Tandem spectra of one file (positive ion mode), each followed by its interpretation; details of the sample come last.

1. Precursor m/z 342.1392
342.139:5[C12H24NO10+ precursor] 324.129:45[C12H22NO9+ (loss of H2O)] 306.118:100[C12H20NO8+ (loss of 2 H2O)] 288.108:35[C12H18NO7+ (loss of 3 H2O)] 270.097:5[C12H16NO6+ (loss of H8O4)] 246.097:3 240.086:12[C11H14NO5+ (loss of CH10O5)] 228.087:3 204.086:7[C8H14NO5+ (loss of C4H10O5)] 198.076:3 186.076:9[C8H12NO4+ (loss of C4H12O6)] 180.086:3 174.076:23[C7H12NO4+ (loss of C5H12O6)] 162.076:30[C6H12NO4+ (loss of C6H12O6)] 156.065:5[C7H10NO3+ (loss of C5H14O7)] 145.050:3 144.066:16[C6H10NO3+ (loss of C6H14O7)] 138.055:4 127.039:9[C6H7O3+] 126.055:5[C6H8NO2+] 99.044:3 97.029:11[C5H5O2+] 96.045:6[C5H6NO+] 85.029:11[C4H5O2+] 84.045:6[C4H6NO+] 81.034:4[C5H5O+] 72.045:3 69.034:8[C4H5O+]
Call: C12H24NO10+; most likely C12H23NO10 as [M+H]+. No structure assigned. Estimated probability 0.99. It comes off at 0.2 min.

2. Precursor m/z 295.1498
295.149:12[C11H23N2O7+ precursor] 277.140:21[C11H21N2O6+ (loss of H2O)] 260.113:18[C11H18NO6+ (loss of H2O + NH3)] 259.129:41[C11H19N2O5+ (loss of 2 H2O)] 242.102:23[C11H16NO5+ (loss of 2 H2O + NH3)] 241.118:7[C11H17N2O4+ (loss of 3 H2O)] 231.142:7 223.108:5[C11H15N2O3+ (loss of H8O4)] 211.107:13[C10H15N2O3+ (loss of CH8O4)] 198.113:9[C10H16NO3+ (loss of CH7NO4)] 193.097:12[C10H13N2O2+ (loss of CH10O5)] 162.076:7[C6H12NO4+ (loss of C5H11NO3)] 144.065:10[C6H10NO3+ (loss of C5H13NO4)] 129.102:6[C6H13N2O+ (loss of C5H10O6)] 128.071:11[C6H10NO2+ (loss of C5H13NO5)] 116.071:84[C5H10NO2+ (loss of C6H13NO5)] 115.087:9[C5H11N2O+ (loss of C6H12O6)] 114.055:16[C5H8NO2+ (loss of C6H15NO5)] 110.060:5[C6H8NO+ (loss of C5H15NO6)] 97.029:7[C5H5O2+ (loss of C6H18N2O5)] 96.045:5[C5H6NO+ (loss of C6H17NO6)] 88.040:5[C3H6NO2+] 86.097:20[C5H12N+] 84.081:13[C5H10N+] 84.045:7[C4H6NO+] 81.034:5[C5H5O+] 72.081:18[C4H10N+] 70.066:100[C4H8N+]
Call: C11H23N2O7+; most likely C11H22N2O7 as [M+H]+. No structure assigned. Likely class: Carboxylic acids and derivatives. Estimated probability 0.98. It comes off at 0.3 min.
Candidates for C11H22N2O7 [M+H]+, with the chance of each: NCCCC(NCC(=O)C(O)C(O)C(O)CO)C(=O)O: 15%; NC(CCCNCC(=O)C(O)C(O)C(O)CO)C(=O)O (in silico): 12%; NC(CCCNCC1(O)OCC(O)C(O)C1O)C(=O)O: 4%; not listed: 69%

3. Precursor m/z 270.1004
270.100:10[C9H20NO6S+ precursor] 211.144:10 193.098:2 183.150:4 173.092:21 156.077:4 136.062:8 134.027:100[C4H8NO2S+ (loss of C5H12O4)] 117.055:3 110.072:9 102.055:7[C4H8NO2+ (loss of C5H12O4S)] 99.045:5[C5H7O2+ (loss of C4H13NO4S)] 98.060:2 90.038:2 88.022:53[C3H6NS+ (loss of C6H14O6)] 86.097:3 84.081:2 72.081:2 70.066:38[C4H8N+] 69.034:2 56.050:25[C3H6N+]
Call: C9H20NO6S+; most likely C9H19NO6S as [M+H]+. No structure assigned. Likely class: Carboxylic acids and derivatives. Estimated probability 0.94. It comes off at 0.3 min.
Candidates for C9H19NO6S [M+H]+, with the chance of each: NC(CCSCC(O)C(O)C(O)CO)C(=O)O (in silico): 18%; not listed: 82%

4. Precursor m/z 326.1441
308.134:11[C12H22NO8+ (loss of H2O)] 290.123:100[C12H20NO7+ (loss of 2 H2O)] 280.118:18 272.113:27[C12H18NO6+ (loss of 3 H2O)] 254.102:9[C12H16NO5+ (loss of H8O4)] 242.103:19[C11H16NO5+ (loss of CH8O4)] 229.154:16 224.092:8[C11H14NO4+ (loss of CH10O5)] 213.123:12 182.081:10[C9H12NO3+ (loss of C3H12O6)] 165.054:17[C9H9O3+ (loss of C3H15NO6)] 164.029:14 158.081:21[C7H12NO3+ (loss of C5H12O6)] 148.076:18[C9H10NO+ (loss of C3H14O8)] 146.081:12[C6H12NO3+ (loss of C6H12O6)] 144.066:11[C6H10NO3+ (loss of C6H14O6)] 136.076:18[C8H10NO+ (loss of C4H14O8)] 129.102:10 129.055:9[C6H9O3+ (loss of C6H15NO6)] 127.039:10[C6H7O3+ (loss of C6H17NO6)] 123.044:14[C7H7O2+] 97.029:13[C5H5O2+] 86.097:20[C5H12N+] 85.029:15[C4H5O2+] 84.081:14[C5H10N+] 81.034:36[C5H5O+] 70.066:70[C4H8N+] 69.034:9[C4H5O+]
Call: Tentative composition C12H24NO9+. Estimated probability 0.80. It comes off at 0.3 min.
Candidates for C12H23NO9 [M+H]+, with the chance of each: 4-O-Glucopyranosylmoranoline, OCC1NCC(O)C(O)C1OC1OC(CO)C(O)C(O)C1O: 14%; OCC1NCC(O)C(OC2OC(CO)C(O)C(O)C2O)C1O: 11%; NC1(O)COC(CO)C(OC2CC(O)C(O)C(CO)O2)C1O: 7%; NC1C(O)OC(CO)C(OC2CC(O)C(O)C(CO)O2)C1O: 4%; not listed: 64%

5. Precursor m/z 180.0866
180.086:16[C6H14NO5+ precursor] 162.076:82[C6H12NO4+ (loss of H2O)] 147.113:29 144.066:60[C6H10NO3+ (loss of 2 H2O)] 130.086:40 129.102:17 126.055:18[C6H8NO2+ (loss of 3 H2O)] 125.071:34 120.966:12 120.081:22 120.066:59[C4H10NO3+ (loss of C2H4O2)] 110.072:18 102.055:23[C4H8NO2+ (loss of C2H6O3)] 98.060:16[C5H8NO+ (loss of CH6O4)] 97.029:11[C5H5O2+ (loss of CH9NO3)] 96.045:10[C5H6NO+ (loss of CH8O4)] 88.040:70[C3H6NO2+ (loss of C3H8O3)] 86.097:30 86.061:15[C4H8NO+ (loss of C2H6O4)] 85.029:15[C4H5O2+ (loss of C2H9NO3)] 84.081:75[C5H10N+ (loss of CH4O5)] 84.045:94[C4H6NO+ (loss of C2H8O4)] 72.081:20[C4H10N+ (loss of C2H4O5)] 72.045:27[C3H6NO+ (loss of C3H8O4)] 70.066:100[C4H8N+ (loss of C2H6O5)] 69.034:15[C4H5O+ (loss of C2H9NO4)] 60.045:91[C2H6NO+ (loss of C4H8O4)] 56.050:12[C3H6N+ (loss of C3H8O5)]
Call: C6H14NO5+; most likely C6H13NO5 as [M+H]+. No structure assigned. Estimated probability 0.98. It comes off at 0.3 min.
Candidates for C6H13NO5 [M+H]+, with the chance of each: 3-amino-3-deoxy-glucopyranose, NC1C(O)C(O)OC(CO)C1O: 8%; 4-amino-2,3,5,6-tetrahydroxyhexanal, NC(C(O)CO)C(O)C(O)C=O: 4%; 2-amino-3,4,5,6-tetrahydroxyhexanal, NC(C=O)C(O)C(O)C(O)CO: 4%; not listed: 84%

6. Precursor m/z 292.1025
292.105:26[C11H18NO8+ precursor] 274.092:40[C11H16NO7+ (loss of H2O)] 246.097:30[C10H16NO6+ (loss of CH2O2)] 228.087:13[C10H14NO5+ (loss of CH2O2 + H2O)] 226.071:74[C10H12NO5+ (loss of CH6O3)] 208.060:34[C10H10NO4+ (loss of CH8O4)] 192.066:12[C10H10NO3+ (loss of CH8O5)] 180.065:23[C9H10NO3+ (loss of C2H8O5)] 175.119:12 162.055:15[C9H8NO2+ (loss of C2H10O6)] 161.068:19 160.060:24[C6H10NO4+ (loss of C5H8O4)] 148.060:46[C5H10NO4+ (loss of C6H8O4)] 143.058:16 142.050:29[C6H8NO3+ (loss of C5H10O5)] 134.060:12[C8H8NO+ (loss of C3H10O7)] 130.050:44[C5H8NO3+ (loss of C6H10O5)] 127.039:27[C6H7O3+ (loss of C5H11NO5)] 126.055:13[C6H8NO2+ (loss of C5H10O6)] 118.086:30[C5H12NO2+ (loss of C6H6O6)] 114.055:42[C5H8NO2+ (loss of C6H10O6)] 102.055:28[C4H8NO2+ (loss of C7H10O6)] 97.029:100[C5H5O2+ (loss of C6H13NO6)] 96.045:11[C5H6NO+ (loss of C6H12O7)] 87.032:13 85.029:24[C4H5O2+] 84.045:56[C4H6NO+] 69.034:21[C4H5O+]
Call: Ion formula C11H18NO8+; adduct and structure open. Likely class: Carboxylic acids and derivatives. Estimated probability 1.00. It comes off at 0.3 min.

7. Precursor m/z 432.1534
396.131:25 378.122:31[C17H13FN9O+ (loss of 3 H2O)] 348.111:100 270.100:11[C10H13FN5O3+ (loss of C7H6N4O)] 260.058:13[C11H7FN5O2+ (loss of C6H12N4O2)] 242.047:13 220.082:11 212.038:46 210.076:66[C10H12NO4+] 200.092:25[C9H14NO4+] 192.065:29 180.065:12 164.070:20 134.060:11[C8H8NO+] 134.027:43[C7H3FN2+•] 129.102:12[C6H13N2O+] 127.039:10[C6H7O3+] 115.021:13 111.044:18[C6H7O2+] 99.044:41[C5H7O2+] 97.028:11[C5H5O2+] 90.055:34[C3H8NO2+] 88.040:16[C3H6NO2+] 85.029:10[C4H5O2+] 81.034:58 70.066:19[C4H8N+] 69.034:27[C4H5O+] 56.050:29[C3H6N+]
Call: Ion C17H19FN9O4+; neutral C17H18FN9O4, RDBE 13; structure open. It comes off at 0.3 min.

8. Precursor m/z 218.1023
218.102:14[C9H16NO5+ precursor] 200.091:10 182.081:3[C9H12NO3+ (loss of 2 H2O)] 172.097:41[C8H14NO3+ (loss of CH2O2)] 154.086:100[C8H12NO2+ (loss of CH2O2 + H2O)] 147.113:3 136.076:3 130.086:4 130.050:3 129.102:5 126.091:26[C7H12NO+ (loss of C2H4O4)] 114.055:3 108.081:3[C7H10N+ (loss of C2H6O5)] 98.096:3 97.029:7 88.076:10[C4H10NO+ (loss of C5H6O4)] 87.068:5 85.029:11[C4H5O2+ (loss of C5H11NO3)] 84.081:18 84.045:10[C4H6NO+ (loss of C5H10O4)] 81.034:2 70.066:8 69.034:3
Call: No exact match. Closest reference: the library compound, CC(NC(CCC(=O)O)C(=O)O)C(=O)O ([M+H]+ 220.0816), shifted by -1.9793 (+CH2 -O). Ion C9H16NO5+, neutral C9H15NO5. The scaffold is a hypothesis. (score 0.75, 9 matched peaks). It comes off at 0.3 min.

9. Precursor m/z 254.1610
254.161:61[C11H20N5O2+ precursor] 237.134:4[C11H17N4O2+ (loss of NH3)] 222.750:4 208.096:11[C9H12N4O2+•] 195.113:100[C10H15N2O2+ (loss of CH5N3)] 195.092:3 194.129:12[C10H16N3O+ (loss of CH4N2O)] 167.118:9[C9H15N2O+ (loss of C2H5N3O)] 165.055:3 162.092:4 148.076:3 136.075:3 135.067:3 134.060:2 129.102:3 125.071:4[C6H9N2O+ (loss of C5H11N3O)] 123.044:3 120.081:4 119.049:2 110.071:3 98.060:3 86.097:3 84.081:7[C5H10N+ (loss of C6H10N4O2)] 72.081:3 70.066:11[C4H8N+ (loss of C7H12N4O2)] 56.050:2
Call: Ion formula C11H20N5O2+; adduct and structure open. Likely class: Carboxylic acids and derivatives. Estimated probability 1.00. It comes off at 0.4 min.

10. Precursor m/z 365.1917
329.170:15[C15H25N2O6+ (loss of 2 H2O)] 311.160:14 281.150:100[C14H21N2O4+ (loss of CH8O4)] 235.144:18 224.165:7[C13H22NO2+ (loss of C2H7NO6)] 212.128:7[C11H18NO3+ (loss of C4H11NO5)] 210.113:8 203.140:8[C9H19N2O3+ (loss of C6H10O5)] 188.092:11[C8H14NO4+ (loss of C7H15NO4)] 170.081:9[C8H12NO3+ (loss of C7H17NO5)] 164.107:16[C10H14NO+] 154.087:9[C8H12NO2+] 153.040:6[C4H9O6+] 152.071:9[C8H10NO2+] 132.102:10[C6H14NO2+] 129.102:9[C6H13N2O+] 127.039:5[C6H7O3+] 122.060:23[C7H8NO+] 110.072:5 97.029:25[C5H5O2+] 86.097:25[C5H12N+] 85.029:6[C4H5O2+] 84.081:15[C5H10N+] 84.045:7[C4H6NO+] 81.034:6[C5H5O+] 74.097:7[C4H12N+] 72.081:7[C4H10N+] 70.066:17[C4H8N+]
Call: C15H29N2O8+; most likely C15H28N2O8 as [M+H]+. No structure assigned. Likely class: Carboxylic acids and derivatives. Estimated probability 0.95. It comes off at 0.4 min.

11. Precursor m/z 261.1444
243.134:13[C11H19N2O4+ (loss of H2O)] 225.123:3 197.129:37[C10H17N2O2+ (loss of CH2O2 + H2O)] 148.061:9[C5H10NO4+ (loss of C6H11NO)] 141.066:3 132.102:38[C6H14NO2+ (loss of C5H7NO3)] 130.050:3 129.102:3 129.065:6[C5H9N2O2+ (loss of C6H12O3)] 128.107:3 120.081:2 102.055:15[C4H8NO2+ (loss of C7H13NO3)] 98.985:7 86.097:100[C5H12N+ (loss of C6H9NO5)] 85.029:5[C4H5O2+ (loss of C7H16N2O3)] 84.081:9[C5H10N+ (loss of C6H11NO5)] 84.045:48[C4H6NO+ (loss of C7H15NO4)] 72.081:2 70.066:5[C4H8N+ (loss of C7H13NO5)] 69.070:2 56.050:2
Call: C11H21N2O5+; most likely C11H20N2O5 as [M+H]+. No structure assigned. Estimated probability 0.98. It comes off at 0.4 min.
Candidates for C11H20N2O5 [M+H]+, with the chance of each: Glu-Leu, CC(C)CC(NC(=O)C(N)CCC(=O)O)C(=O)O: 19%; glutamylisoleucine, CCC(C)C(NC(=O)C(N)CCC(=O)O)C(=O)O: 10%; not listed: 71%

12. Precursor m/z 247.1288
224.174:8 224.153:5 212.092:6[C10H14NO4+ (loss of H2O + NH3)] 201.123:33[C9H17N2O3+ (loss of CH2O2)] 187.107:4 184.096:4 183.113:4[C9H15N2O2+ (loss of CH2O2 + H2O)] 166.086:10[C9H12NO2+ (loss of CH7NO3)] 141.102:16[C7H13N2O+ (loss of C3H6O4)] 132.102:44[C6H14NO2+ (loss of C4H5NO3)] 124.087:5 118.086:5[C5H12NO2+ (loss of C5H7NO3)] 116.071:9[C5H10NO2+ (loss of C5H9NO3)] 110.072:4 110.024:6[C5H4NO2+ (loss of C5H15NO3)] 104.053:4 96.078:4 88.040:33[C3H6NO2+ (loss of C7H13NO3)] 86.097:100[C5H12N+ (loss of C5H7NO5)] 84.081:8[C5H10N+ (loss of C5H9NO5)] 74.024:8[C2H4NO2+ (loss of C8H15NO3)] 72.081:20[C4H10N+ (loss of C6H9NO5)] 70.066:21[C4H8N+ (loss of C6H11NO5)] 70.029:15[C3H4NO+ (loss of C7H15NO4)] 69.070:5[C5H9+ (loss of C5H10N2O5)] 56.050:4[C3H6N+ (loss of C7H13NO5)]
Call: C10H19N2O5+; most likely C10H18N2O5 as [M+H]+. No structure assigned. Estimated probability 0.92. It comes off at 0.5 min.
Candidates for C10H18N2O5 [M+H]+, with the chance of each: beta-Aspartylleucine, CC(C)CC(NC(=O)CC(N)C(=O)O)C(=O)O: 43%; Asp-Ile, CCC(C)C(NC(=O)C(N)CC(=O)O)C(=O)O: 3%; not listed: 54%

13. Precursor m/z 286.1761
269.150:3 233.921:3 229.155:12[C11H21N2O3+ (loss of C2H3NO)] 224.155:6 216.920:3 188.925:6 155.082:28[C7H11N2O2+ (loss of C6H13NO2)] 129.102:2[C6H13N2O+ (loss of C7H11NO3)] 127.087:73[C6H11N2O+ (loss of C7H13NO3)] 110.071:2 86.097:9[C5H12N+] 84.081:7[C5H10N+] 84.045:3[C4H6NO+] 72.081:2[C4H10N+] 70.066:100[C4H8N+] 69.914:2 50.987:2
Call: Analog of diprotin A (CCC(C)C(N)C(=O)N1CCCC1C(=O)NC(C(=O)O)C(C)CC); mass difference -56.0626, -C4H8. That gives C13H23N3O4 ([M+H]+). The scaffold is a hypothesis. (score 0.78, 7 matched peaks). It comes off at 0.5 min.

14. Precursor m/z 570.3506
404.760:7 358.196:8 303.332:13 245.113:95[C10H17N2O5+] 213.159:23 185.165:36[C10H21N2O+] 175.083:6[C5H11N4O3+] 136.063:8[C5H6N5+] 120.081:6[C8H10N+] 86.097:43[C5H12N+] 72.081:15[C4H10N+] 70.066:100[C4H8N+] 51.930:5
Call: C27H48N5O8+; most likely C27H47N5O8 as [M+H]+. No structure assigned. Likely class: Polypeptides. Estimated probability 0.95. It comes off at 2.2 min.

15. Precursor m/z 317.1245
299.114:100[C15H15N4O3+ (loss of H2O)] 285.099:14[C14H13N4O3+ (loss of CH4O)] 274.119:17[C14H16N3O3+ (loss of HNCO)] 268.096:9 246.120:5 228.286:4 228.113:36[C13H14N3O+ (loss of C2H3NO3)] 214.098:25[C12H12N3O+ (loss of C3H5NO3)] 212.082:5[C12H10N3O+ (loss of C3H7NO3)] 200.119:4[C12H14N3+ (loss of C3H3NO4)] 198.103:10[C12H12N3+ (loss of C3H5NO4)] 196.087:5[C12H10N3+ (loss of C3H7NO4)] 183.091:5 159.091:5[C10H11N2+ (loss of C5H6N2O4)] 150.060:4 86.097:9[C5H12N+] 72.082:3 70.066:5[C4H8N+]
Call: C15H17N4O4+; most likely C15H16N4O4 as [M+H]+. No structure assigned. Estimated probability 0.95. It comes off at 2.4 min.

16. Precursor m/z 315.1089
315.109:100[C15H15N4O4+ precursor] 283.082:38 272.102:13 258.087:65[C13H12N3O3+ (loss of C2H3NO)] 230.092:5[C12H12N3O2+ (loss of C3H3NO2)] 224.159:5 224.137:9 216.112:12 214.097:10 184.087:51[C11H10N3+ (loss of C4H5NO4)] 159.091:62[C10H11N2+ (loss of C5H4N2O4)]
Call: C15H15N4O4+; most likely C15H14N4O4 as [M+H]+. No structure assigned. Likely class: Pteridines and derivatives. Estimated probability 0.97. It comes off at 2.6 min.

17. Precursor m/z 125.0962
125.096:40[C8H13O+ precursor] 107.086:11[C8H11+ (loss of H2O)] 103.897:4 97.102:21[C7H13+ (loss of CO)] 84.960:6 84.019:4 83.996:5 83.086:8[C6H11+ (loss of C2H2O)] 83.050:12[C5H7O+ (loss of C3H6)] 81.070:37[C6H9+ (loss of C2H4O)] 79.055:20[C6H7+ (loss of C2H6O)] 69.070:22[C5H9+ (loss of C3H4O)] 69.034:10[C4H5O+ (loss of C4H8)] 67.055:11[C5H7+ (loss of C3H6O)] 57.034:6[C3H5O+ (loss of C5H8)] 55.055:100[C4H7+ (loss of C4H6O)] 55.018:15[C3H3O+ (loss of C5H10)] 53.039:5[C4H5+ (loss of C4H8O)]
Call: Ion formula C8H13O+; adduct and structure open. Estimated probability 1.00. It comes off at 2.7 min.

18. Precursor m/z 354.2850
275.983:6 224.153:11 117.091:29[C6H13O2+] 86.097:7 59.050:100[C3H7O+] 57.034:8[C3H5O+]
Call: C17H40NO6+; most likely C17H36O6 as [M+NH4]+. No structure assigned. Likely class: Organooxygen compounds. Estimated probability 0.94. It comes off at 2.8 min.
Candidates for C17H36O6 [M+NH4]+, with the chance of each: CCOCC(C)OCC(C)OCC(C)OCC(C)OCC(C)O: 46%; CCOC(C)COC(C)COC(C)COC(C)COC(C)CO: 29%; not listed: 25%

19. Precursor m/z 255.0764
255.077:53[C14H11N2O3+ precursor] 227.081:100[C13H11N2O2+ (loss of CO)] 227.055:4 221.154:7 181.076:11[C12H9N2+ (loss of C2H2O3)] 91.117:2
Call: C14H11N2O3+; most likely C14H10N2O3 as [M+H]+. No structure assigned. Estimated probability 0.99. It comes off at 4.0 min.
Candidates for C14H10N2O3 [M+H]+, with the chance of each: 9H-Pyrido(3,4-b)indole-3-carboxylic acid, 1-acetyl-, CC(=O)c1nc(C(=O)O)cc2c1[nH]c1ccccc12: 15%; O=C(O)c1cc2c([nH]c3ccccc32)c(C=CO)n1 (in silico): 5%; 5-methyl-4-oxo-1H-1,10-phenanthroline-2-carboxylic acid, Cc1cc2cccnc2c2[nH]c(C(=O)O)cc(=O)c12: 3%; not listed: 77%

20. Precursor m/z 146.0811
146.081:14[C6H12NO3+ precursor] 128.071:5[C6H10NO2+ (loss of H2O)] 118.968:3 118.086:100[C5H12NO2+ (loss of CO)] 100.076:6[C5H10NO+ (loss of CH2O2)] 100.048:4 90.948:5 76.994:2 74.061:14[C3H8NO+ (loss of C3H4O2)] 72.938:3 62.065:3 56.050:11[C3H6N+ (loss of C3H6O3)] 55.935:11
Call: C6H12NO3+; most likely C6H11NO3 as [M+H]+. No structure assigned. Estimated probability 0.92. It comes off at 4.2 min.
Candidates, with the chance of each: 4-(2-hydroxyethyl)morpholin-2-one, O=C1CN(CCO)CCO1 as [M+H]+: 20%; Bicine, O=C(O)CN(CCO)CCO as [M+H-H2O]+: 19%; 3-(2-hydroxyethylamino)oxolan-2-one, O=C1OCCC1NCCO as [M+H]+: 4%; not listed: 57%

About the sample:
Organisms in the study include: Botrytis cinerea, Bacillus subtilis
Instrument: Q Exactive HF
Sample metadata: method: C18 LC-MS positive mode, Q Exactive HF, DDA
Dataset: Botrytis-Bacillus - Interaction
Keywords: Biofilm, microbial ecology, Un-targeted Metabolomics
